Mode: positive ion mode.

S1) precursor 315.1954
81.0705 (215, C6H9+), 93.0703 (342, C7H9+), 95.0860 (287, C7H11+), 105.0702 (340, C8H9+), 107.0858 (674, C8H11+), 109.1014 (220, C8H13+), 119.0857 (314, C9H11+ (loss of C11H16O3)), 121.1014 (520), 131.0856 (332), 133.1011 (424), 143.0856 (247, C11H11+ (loss of C9H16O3)), 145.1011 (359), 147.0804 (540, C10H11O+ (loss of C10H16O2)), 161.0959 (411, C11H13O+ (loss of C9H14O2)), 187.1117 (325, C13H15O+ (loss of C7H12O2)), 195.1169 (374, C15H15+ (loss of C5H12O3)), 241.1947 (217, C18H25+ (loss of C2H2O3)), 251.1792 (735, C19H23+ (loss of CH2O2 + H2O)), 252.1826 (221), 269.1896 (690, C19H25O+ (loss of CH2O2)), 297.1842 (232, C20H25O2+ (loss of H2O)), 315.1953 (999, C20H27O3+ (precursor))
ID: The ion is C20H27O3+. tR 4.1 min.

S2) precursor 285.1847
81.0703 (382, C6H9+), 93.0702 (333, C7H9+ (loss of C12H16O2)), 95.0859 (586, C7H11+ (loss of C12H14O2)), 105.0700 (358, C8H9+ (loss of C11H16O2)), 107.0858 (633, C8H11+ (loss of C11H14O2)), 109.1014 (389, C8H13+ (loss of C11H12O2)), 119.0857 (439, C9H11+ (loss of C10H14O2)), 121.1012 (601), 131.0856 (368), 133.1012 (387), 145.1009 (565), 147.1169 (371), 157.1007 (370, C12H13+ (loss of C7H12O2)), 159.1167 (348), 161.1323 (999, C12H17+ (loss of C7H8O2)), 169.1009 (346, C13H13+ (loss of C6H12O2)), 171.1169 (372, C13H15+ (loss of C6H10O2)), 173.1321 (338, C13H17+ (loss of C6H8O2)), 197.1323 (381, C15H17+ (loss of C4H8O2)), 235.1321 (325), 239.1792 (362, C18H23+ (loss of CH2O2)), 285.1841 (384, C19H25O2+ (precursor))
ID: The ion is C19H25O2+. tR 4.2 min.

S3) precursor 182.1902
55.0549 (63, C4H7+ (loss of C8H17N)), 56.9428 (11), 72.9377 (27), 83.0860 (210, C6H11+ (loss of C6H13N)), 84.0894 (13), 90.9480 (14), 95.0859 (9), 97.9688 (13), 99.0444 (9), 100.1124 (247, C6H14N+ (loss of C6H10)), 101.1157 (16), 113.9639 (84), 123.0805 (11), 125.0596 (10), 131.9745 (29), 139.9817 (12), 141.9581 (12), 143.0858 (12), 157.1013 (13), 159.9691 (21), 164.0705 (9), 182.1902 (999, C12H24N+ (precursor))
ID: The ion is C12H24N+. Class: Organonitrogen compounds. tR 4.2 min.

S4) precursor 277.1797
67.0548 (279, C5H7+), 81.0705 (551, C6H9+ (loss of C11H16O3)), 93.0703 (597, C7H9+ (loss of C10H16O3)), 95.0496 (999, C6H7O+ (loss of C11H18O2)), 95.0859 (619, C7H11+ (loss of C10H14O3)), 105.0701 (343, C8H9+ (loss of C9H16O3)), 107.0858 (476, C8H11+ (loss of C9H14O3)), 109.0651 (324, C7H9O+ (loss of C10H16O2)), 109.1015 (310, C8H13+ (loss of C9H12O3)), 119.0857 (319, C9H11+ (loss of C8H14O3)), 121.1013 (482), 123.0807 (342, C8H11O+ (loss of C9H14O2)), 133.1012 (325), 135.0804 (352, C9H11O+ (loss of C8H14O2)), 135.1168 (314), 145.1011 (361), 149.0962 (307, C10H13O+ (loss of C7H12O2)), 159.1168 (350), 185.1323 (242), 213.1638 (278, C16H21+ (loss of CH2O2 + H2O)), 231.1747 (250, C16H23O+ (loss of CH2O2)), 277.1797 (340, C17H25O3+ (precursor))
ID: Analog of 7alpha-Hydroxydehydrocostus lactone (C=C1CCC2(O)C(=C)C(=O)OC2C2C(=C)CCC12); mass difference +30.0470, +C2H6. So [M+H]+ of C17H24O3. The link is tentative. tR 4.5 min.

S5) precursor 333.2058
81.0703 (437, C6H9+), 93.0704 (439, C7H9+), 95.0859 (773, C7H11+), 105.0702 (401, C8H9+), 107.0858 (558, C8H11+), 109.1015 (999, C8H13+), 119.0857 (390, C9H11+), 121.1014 (539), 131.0854 (275), 133.1012 (499), 145.1012 (407), 147.0804 (372, C10H11O+ (loss of C10H18O3)), 147.1168 (762), 159.1167 (474), 193.1224 (671), 211.1478 (349, C16H19+ (loss of C4H10O4)), 241.1947 (537), 259.2057 (420), 269.1893 (670, C19H25O+ (loss of CH2O2 + H2O)), 287.2001 (646, C19H27O2+ (loss of CH2O2)), 315.1945 (404), 333.2045 (531, C20H29O4+ (precursor))
ID: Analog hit: 9-hydroxy-1,4a-dimethyl-7-propan-2-yl-2,3,4,9,10,10a-hexahydrophenanthrene-1-carboxylic acid | CC(C)c1ccc2c(c1)C(O)CC1C(C)(C(=O)O)CCCC21C | [M+H]+ | delta +15.9949 | +O. So [M+H]+ of C20H28O4. The link is tentative. tR 4.4 min.

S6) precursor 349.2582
55.0549 (263, C4H7+), 67.0548 (854, C5H7+), 69.0704 (304, C5H9+), 71.0498 (306, C4H7O+), 74.0969 (274), 79.0548 (422, C6H7+), 81.0704 (999, C6H9+), 91.0547 (291, C7H7+), 93.0703 (776, C7H9+), 95.0860 (910, C7H11+), 105.0703 (350, C8H9+), 107.0859 (693, C8H11+), 109.1015 (705, C8H13+), 119.0857 (424, C9H11+), 121.1013 (977), 133.1013 (469), 135.1168 (788), 145.1013 (310), 147.1172 (279), 149.1324 (292, C11H17+), 277.2160 (529, C18H29O2+ (loss of H8O4)), 285.1848 (430)
ID: C18H37O6+; most likely C18H36O6 as [M+H]+. No structure assigned. Class: Fatty Acyls. tR 4.3 min.
Possible structures for C18H36O6 [M+H]+ (probability): 9,10,12,13-Tetrahydroxyoctadecanoic acid, CCCCCC(O)C(O)CC(O)C(O)CCCCCCCC(=O)O: 0.19 | O=C(O)CCCCCCCC(O)CCC(O)C(O)CCCCCO (in silico): 0.05 | none of these: 0.76

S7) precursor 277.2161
67.0549 (521, C5H7+), 69.0705 (257, C5H9+), 79.0547 (425, C6H7+ (loss of C12H22O2)), 81.0704 (690, C6H9+ (loss of C12H20O2)), 91.0547 (179, C7H7+ (loss of C11H22O2)), 93.0703 (783, C7H9+ (loss of C11H20O2)), 95.0860 (603, C7H11+ (loss of C11H18O2)), 105.0702 (243, C8H9+ (loss of C10H20O2)), 107.0858 (574, C8H11+ (loss of C10H18O2)), 109.0650 (254, C7H9O+ (loss of C11H20O)), 109.1015 (245, C8H13+ (loss of C10H16O2)), 119.0857 (294, C9H11+ (loss of C9H18O2)), 121.1013 (999), 123.0805 (390, C8H11O+ (loss of C10H18O)), 133.1011 (274), 135.1169 (701), 145.1010 (207), 147.1171 (190), 149.1323 (236, C11H17+ (loss of C7H12O2)), 159.1168 (195), 231.1740 (249, C16H23O+ (loss of C2H6O)), 277.2157 (559, C18H29O2+ (precursor))
ID: The ion is C18H29O2+. tR 4.1 min.

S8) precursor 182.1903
55.0549 (73, C4H7+ (loss of C8H17N)), 56.9427 (13), 72.9377 (34), 83.0860 (198, C6H11+ (loss of C6H13N)), 84.0892 (14), 90.9480 (17), 95.0860 (13, C7H11+ (loss of C5H13N)), 97.9693 (13), 99.0442 (11), 100.1124 (230, C6H14N+ (loss of C6H10)), 101.1158 (15), 113.9639 (105), 123.0803 (11), 129.0700 (13), 131.9742 (34), 141.9585 (16), 142.0779 (19), 143.0856 (25), 155.0851 (12), 157.1010 (35), 159.9690 (25), 182.1902 (999, C12H24N+ (precursor))
ID: The ion is C12H24N+. tR 4.5 min.

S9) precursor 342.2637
57.0705 (109, C4H9+), 58.0658 (397), 67.0548 (40, C5H7+), 74.0970 (999), 75.1003 (49), 81.0704 (102, C6H9+), 93.0700 (58, C7H9+), 95.0494 (43, C6H7O+), 95.0860 (79, C7H11+), 107.0859 (51, C8H11+), 109.1013 (38), 116.0709 (41), 119.0856 (39), 121.1014 (44), 123.1171 (96), 137.0596 (105, C8H9O2+), 140.1434 (38), 145.1012 (38), 159.1171 (44), 325.0338 (116), 330.0360 (41), 342.2638 (108, C19H36NO4+ (precursor))
ID: The ion is C19H36NO4+. tR 4.6 min.

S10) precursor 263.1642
69.0703 (132, C5H9+ (loss of C11H14O3)), 81.0705 (387, C6H9+ (loss of C10H14O3)), 93.0704 (153, C7H9+ (loss of C9H14O3)), 95.0859 (369, C7H11+ (loss of C9H12O3)), 97.0651 (157, C6H9O+ (loss of C10H14O2)), 105.0701 (141, C8H9+ (loss of C8H14O3)), 107.0858 (207, C8H11+ (loss of C8H12O3)), 109.1015 (235, C8H13+ (loss of C8H10O3)), 119.0858 (153, C9H11+ (loss of C7H12O3)), 121.1013 (241), 125.0601 (132, C7H9O2+ (loss of C9H14O)), 135.1166 (136), 143.0858 (132, C11H11+ (loss of C5H12O3)), 147.1169 (137), 149.0960 (134, C10H13O+ (loss of C6H10O2)), 159.1168 (198), 199.1479 (143, C15H19+ (loss of CH2O2 + H2O)), 217.1587 (344, C15H21O+ (loss of CH2O2)), 227.1429 (184, C16H19O+ (loss of 2 H2O)), 245.1535 (999, C16H21O2+ (loss of H2O)), 246.1573 (163), 263.1634 (348, C16H23O3+ (precursor))
ID: The ion is C16H23O3+. tR 4.1 min.

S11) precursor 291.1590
67.0549 (136, C5H7+), 81.0704 (188, C6H9+), 93.0704 (217, C7H9+ (loss of C10H14O4)), 95.0859 (274, C7H11+ (loss of C10H12O4)), 105.0703 (133, C8H9+ (loss of C9H14O4)), 107.0494 (999, C7H7O+ (loss of C10H16O3)), 107.0858 (217, C8H11+ (loss of C9H12O4)), 109.1014 (214, C8H13+ (loss of C9H10O4)), 119.0855 (171, C9H11+ (loss of C8H12O4)), 121.0650 (210, C8H9O+ (loss of C9H14O3)), 121.1014 (340), 145.1014 (134), 147.0806 (270, C10H11O+ (loss of C7H12O3)), 147.1168 (148), 159.1168 (206), 175.1116 (289, C12H15O+ (loss of C5H8O3)), 187.1120 (165, C13H15O+ (loss of C4H8O3)), 227.1429 (291, C16H19O+ (loss of CH2O2 + H2O)), 229.1585 (297, C16H21O+ (loss of CH2O3)), 245.1535 (728, C16H21O2+ (loss of CH2O2)), 246.1569 (141), 291.1581 (134, C17H23O4+ (precursor))
ID: The ion is C17H23O4+. tR 4.5 min.

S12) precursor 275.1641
81.0704 (183, C6H9+ (loss of C11H14O3)), 93.0703 (176, C7H9+ (loss of C10H14O3)), 95.0498 (105, C6H7O+ (loss of C11H16O2)), 95.0860 (181, C7H11+ (loss of C10H12O3)), 105.0700 (168, C8H9+ (loss of C9H14O3)), 107.0494 (100, C7H7O+ (loss of C10H16O2)), 107.0859 (190, C8H11+ (loss of C9H12O3)), 109.1016 (116, C8H13+ (loss of C9H10O3)), 119.0856 (160, C9H11+ (loss of C8H12O3)), 121.1015 (133), 123.0441 (170, C7H7O2+ (loss of C10H16O)), 131.0848 (108), 133.1013 (138), 135.0808 (128, C9H11O+ (loss of C8H12O2)), 135.1167 (107), 145.1012 (136), 147.1163 (125), 151.0389 (999, C8H7O3+ (loss of C9H16)), 157.1008 (123, C12H13+ (loss of C5H10O3)), 159.1170 (144), 173.1323 (101, C13H17+ (loss of C4H6O3)), 275.1630 (161, C17H23O3+ (precursor))
ID: The ion is C17H23O3+. tR 4.1 min.

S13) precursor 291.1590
67.0549 (204, C5H7+), 81.0704 (392, C6H9+), 93.0702 (270, C7H9+ (loss of C10H14O4)), 95.0860 (472, C7H11+ (loss of C10H12O4)), 105.0701 (231, C8H9+ (loss of C9H14O4)), 107.0858 (398, C8H11+ (loss of C9H12O4)), 109.0653 (216, C7H9O+ (loss of C10H14O3)), 109.1013 (313, C8H13+ (loss of C9H10O4)), 119.0858 (252, C9H11+ (loss of C8H12O4)), 121.1013 (253), 133.1012 (243), 135.0806 (325, C9H11O+ (loss of C8H12O3)), 145.1011 (252), 147.1169 (240), 153.0911 (289, C9H13O2+ (loss of C8H10O2)), 159.1169 (449), 173.1329 (223, C13H17+ (loss of C4H6O4)), 217.1584 (333, C15H21O+ (loss of C2H2O3)), 227.1425 (255, C16H19O+ (loss of CH2O2 + H2O)), 245.1534 (999, C16H21O2+ (loss of CH2O2)), 246.1568 (218), 263.1636 (248, C16H23O3+ (loss of CO))
ID: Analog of 7alpha-Hydroxydehydrocostus lactone (C=C1CCC2(O)C(=C)C(=O)OC2C2C(=C)CCC12); mass difference +44.0262, +C2H4O. So [M+H]+ of C17H22O4. The formula is firmer than the structure. tR 4.1 min.

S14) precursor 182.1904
55.0549 (70, C4H7+ (loss of C8H17N)), 56.9428 (15), 72.9377 (30), 81.0704 (11, C6H9+ (loss of C6H15N)), 83.0860 (201, C6H11+ (loss of C6H13N)), 84.0894 (13), 90.9481 (16), 95.0860 (12, C7H11+ (loss of C5H13N)), 97.9692 (14), 99.0444 (8), 100.1124 (226, C6H14N+ (loss of C6H10)), 101.1157 (15), 113.9639 (93), 123.0805 (10), 125.0596 (9), 131.9744 (35), 141.9587 (16), 143.0851 (15), 155.0854 (9), 157.1011 (11), 159.9691 (27), 182.1902 (999, C12H24N+ (precursor))
ID: The ion is C12H24N+. Class: Organonitrogen compounds. tR 4.3 min.

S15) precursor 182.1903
55.0549 (66, C4H7+ (loss of C8H17N)), 56.9428 (11), 72.9377 (25), 81.0703 (7), 83.0860 (206, C6H11+ (loss of C6H13N)), 84.0893 (12), 90.9482 (14), 97.9692 (12), 99.0442 (8), 100.1124 (220, C6H14N+ (loss of C6H10)), 101.1157 (16), 113.9639 (76), 116.9661 (8), 123.0806 (9), 131.9744 (25), 139.9820 (10), 141.9583 (14), 143.0853 (8), 155.0852 (10), 157.1013 (9), 159.9690 (23), 182.1903 (999, C12H24N+ (precursor))
ID: The ion is C12H24N+. tR 4.1 min.

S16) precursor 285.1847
67.0548 (347, C5H7+), 81.0705 (598, C6H9+), 85.0653 (486, C5H9O+), 93.0703 (386, C7H9+ (loss of C12H16O2)), 95.0859 (871, C7H11+ (loss of C12H14O2)), 107.0857 (528, C8H11+ (loss of C11H14O2)), 109.1014 (457, C8H13+ (loss of C11H12O2)), 119.0857 (383, C9H11+ (loss of C10H14O2)), 131.0856 (473), 133.1013 (437), 145.1013 (557), 157.1013 (356, C12H13+ (loss of C7H12O2)), 159.1169 (394), 169.1018 (346, C13H13+ (loss of C6H12O2)), 171.1166 (477, C13H15+ (loss of C6H10O2)), 173.1325 (349, C13H17+ (loss of C6H8O2)), 185.1329 (347, C14H17+ (loss of C5H8O2)), 197.1320 (354, C15H17+ (loss of C4H8O2)), 225.1272 (488, C16H17O+ (loss of C3H8O)), 241.1579 (385), 267.1738 (403, C19H23O+ (loss of H2O)), 285.1848 (999, C19H25O2+ (precursor))
ID: The ion is C19H25O2+. tR 4.4 min.

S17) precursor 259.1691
81.0703 (574, C6H9+ (loss of C11H14O2)), 93.0703 (524, C7H9+ (loss of C10H14O2)), 95.0495 (511, C6H7O+ (loss of C11H16O)), 95.0859 (615, C7H11+ (loss of C10H12O2)), 105.0701 (627, C8H9+ (loss of C9H14O2)), 107.0858 (550, C8H11+ (loss of C9H12O2)), 109.1015 (354, C8H13+ (loss of C9H10O2)), 119.0855 (751, C9H11+ (loss of C8H12O2)), 121.1011 (416), 131.0857 (458), 133.1010 (476), 143.0854 (510, C11H11+ (loss of C6H12O2)), 145.1012 (999), 147.1166 (521), 157.1009 (569, C12H13+ (loss of C5H10O2)), 159.1169 (793), 171.1166 (582, C13H15+ (loss of C4H8O2)), 173.1323 (467, C13H17+ (loss of C4H6O2)), 185.1322 (555, C14H17+ (loss of C3H6O2)), 213.1638 (422, C16H21+ (loss of CH2O2)), 215.1434 (634, C15H19O+ (loss of C2H4O)), 259.1688 (955, C17H23O2+ (precursor))
ID: The ion is C17H23O2+. tR 4.5 min.

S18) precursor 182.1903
55.0549 (64, C4H7+ (loss of C8H17N)), 56.9428 (13), 72.9377 (29), 81.0702 (9), 83.0860 (179, C6H11+ (loss of C6H13N)), 84.0894 (13), 90.9481 (13), 97.9689 (14), 99.0442 (14), 100.1124 (231, C6H14N+ (loss of C6H10)), 101.1155 (14), 113.9639 (85), 123.0806 (13), 129.0695 (9), 131.9744 (33), 137.0962 (9), 141.9588 (17), 143.0853 (15), 155.0861 (11), 157.1015 (13), 159.9690 (26), 182.1902 (999, C12H24N+ (precursor))
ID: The ion is C12H24N+. Class: Organonitrogen compounds. tR 4.4 min.

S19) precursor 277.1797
81.0704 (261, C6H9+ (loss of C11H16O3)), 93.0703 (257, C7H9+ (loss of C10H16O3)), 95.0495 (151), 95.0859 (320, C7H11+ (loss of C10H14O3)), 97.0651 (235, C6H9O+ (loss of C11H16O2)), 107.0858 (240, C8H11+ (loss of C9H14O3)), 109.0651 (586, C7H9O+ (loss of C10H16O2)), 109.1013 (156, C8H13+ (loss of C9H12O3)), 111.0807 (182), 119.0856 (138, C9H11+ (loss of C8H14O3)), 121.1013 (859), 123.0805 (999, C8H11O+ (loss of C9H14O2)), 131.0856 (138), 135.1168 (191), 139.1116 (265), 149.0961 (154, C10H13O+ (loss of C7H12O2)), 157.1011 (153, C12H13+ (loss of C5H12O3)), 173.1324 (214, C13H17+ (loss of C4H8O3)), 213.1635 (411, C16H21+ (loss of CH2O2 + H2O)), 231.1742 (823, C16H23O+ (loss of CH2O2)), 232.1777 (157), 277.1801 (749, C17H25O3+ (precursor))
ID: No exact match. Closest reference: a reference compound, C=C1CCC2C(C)(C(=O)O)CCCC2(C)C1CCC(=CCO)CO ([M+H-H2O]+ 319.2268), shifted by -42.0470 (-C3H6). That gives C17H25O3+. Treat the relationship as a lead only. tR 4.3 min.

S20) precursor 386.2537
57.0706 (102, C4H9+), 74.0970 (999), 75.1001 (45), 81.0705 (51, C6H9+), 85.0650 (32), 93.0701 (44, C7H9+), 95.0493 (36), 95.0860 (52, C7H11+), 107.0855 (41, C8H11+), 109.0646 (36), 109.1009 (33), 119.0853 (35), 121.0647 (29), 121.1008 (44), 123.0803 (27), 133.1010 (40), 135.0803 (40, C9H11O+), 145.1007 (28), 147.0799 (27), 159.1165 (32), 173.0954 (27), 371.1841 (56)
ID: The ion is C20H36NO6+. tR 4.2 min.

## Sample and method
Source given for the study: environmental samples
MS platform: Q Exactive HF
Preparation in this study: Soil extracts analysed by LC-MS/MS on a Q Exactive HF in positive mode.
Material: forest soil
Setting: forest
Method: positive mode LC-MS/MS, Q Exactive HF
Study: Tuebingen Forest Soil Meta-Metabolome
Repository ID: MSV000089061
